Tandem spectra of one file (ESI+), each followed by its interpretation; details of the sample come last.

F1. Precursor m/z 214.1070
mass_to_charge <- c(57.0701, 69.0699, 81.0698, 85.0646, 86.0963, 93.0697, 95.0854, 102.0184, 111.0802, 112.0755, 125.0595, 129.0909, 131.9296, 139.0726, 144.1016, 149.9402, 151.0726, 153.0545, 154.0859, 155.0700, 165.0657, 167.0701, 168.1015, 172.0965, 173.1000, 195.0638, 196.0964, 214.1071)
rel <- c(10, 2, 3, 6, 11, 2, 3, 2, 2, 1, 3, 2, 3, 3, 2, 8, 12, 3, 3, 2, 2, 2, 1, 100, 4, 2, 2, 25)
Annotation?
Fragments: 172.0965 C8H14NO3+, 86.0963 C5H12N+, 85.0646 C5H9O+, 57.0701 C4H9+. Likely formula C10H15NO4 ([M+H]+, ion C10H16NO4+). Estimated probability 0.78. tR 93 s.

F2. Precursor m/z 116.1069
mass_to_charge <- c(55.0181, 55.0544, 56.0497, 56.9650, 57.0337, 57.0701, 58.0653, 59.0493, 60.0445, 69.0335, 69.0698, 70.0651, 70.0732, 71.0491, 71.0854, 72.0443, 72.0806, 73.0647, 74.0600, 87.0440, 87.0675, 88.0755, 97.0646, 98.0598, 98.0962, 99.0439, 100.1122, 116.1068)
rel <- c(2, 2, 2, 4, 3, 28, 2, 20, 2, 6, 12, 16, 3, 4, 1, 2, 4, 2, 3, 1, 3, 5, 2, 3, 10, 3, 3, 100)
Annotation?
Fragments: 98.0962 C6H12N+, 88.0755 C4H10NO+, 70.0651 C4H8N+, 69.0698 C5H9+, 59.0493 C3H7O+, 57.0701 C4H9+. The ion is C6H14NO+. Estimated probability 1.00. tR 94 s.

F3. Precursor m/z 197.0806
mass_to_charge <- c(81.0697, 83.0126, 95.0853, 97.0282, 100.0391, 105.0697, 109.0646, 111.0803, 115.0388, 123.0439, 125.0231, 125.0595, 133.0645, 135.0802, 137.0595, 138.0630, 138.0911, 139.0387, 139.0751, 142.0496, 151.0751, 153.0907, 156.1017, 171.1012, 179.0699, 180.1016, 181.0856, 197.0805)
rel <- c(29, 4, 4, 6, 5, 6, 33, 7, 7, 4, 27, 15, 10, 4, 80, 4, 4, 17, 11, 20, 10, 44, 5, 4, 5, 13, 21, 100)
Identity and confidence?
Main product ions: 153.0907 C9H13O2+, 137.0595 C8H9O2+, 109.0646 C7H9O+. The ion is C10H13O4+. Estimated probability 1.00. tR 95 s.

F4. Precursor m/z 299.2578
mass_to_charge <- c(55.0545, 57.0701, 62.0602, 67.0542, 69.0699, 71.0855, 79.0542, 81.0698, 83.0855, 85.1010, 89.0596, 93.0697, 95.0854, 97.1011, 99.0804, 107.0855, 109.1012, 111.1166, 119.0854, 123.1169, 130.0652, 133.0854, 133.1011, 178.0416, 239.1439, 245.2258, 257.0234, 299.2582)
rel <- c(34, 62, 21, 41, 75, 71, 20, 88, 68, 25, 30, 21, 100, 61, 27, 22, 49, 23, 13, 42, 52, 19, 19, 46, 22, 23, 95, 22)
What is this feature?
Assigned ions: 95.0854 C7H11+, 83.0855 C6H11+, 81.0698 C6H9+, 71.0855 C5H11+, 69.0699 C5H9+, 57.0701 C4H9+. The ion is C18H35O3+. Estimated probability 0.98. tR 100 s.

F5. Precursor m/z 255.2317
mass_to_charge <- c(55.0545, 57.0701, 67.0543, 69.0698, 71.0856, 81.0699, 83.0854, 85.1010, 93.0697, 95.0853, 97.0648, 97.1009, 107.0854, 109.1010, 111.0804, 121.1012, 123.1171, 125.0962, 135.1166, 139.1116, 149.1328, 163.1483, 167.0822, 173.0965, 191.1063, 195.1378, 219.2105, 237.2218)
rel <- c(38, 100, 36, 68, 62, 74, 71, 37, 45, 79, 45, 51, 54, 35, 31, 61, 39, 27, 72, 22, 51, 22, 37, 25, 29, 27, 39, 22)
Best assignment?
Fragments: 95.0853 C7H11+, 81.0699 C6H9+, 57.0701 C4H9+. The ion is C16H31O2+. Estimated probability 1.00. tR 111 s.

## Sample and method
Acquired on: Q Exactive
Run details: material: fungal culture extract; time: 3 weeks; method: C18 reverse phase, positive ESI, Q Exactive; extract: ethyl acetate; run type: medium control
Data set: Chemical and Genetic Fungal Diversity
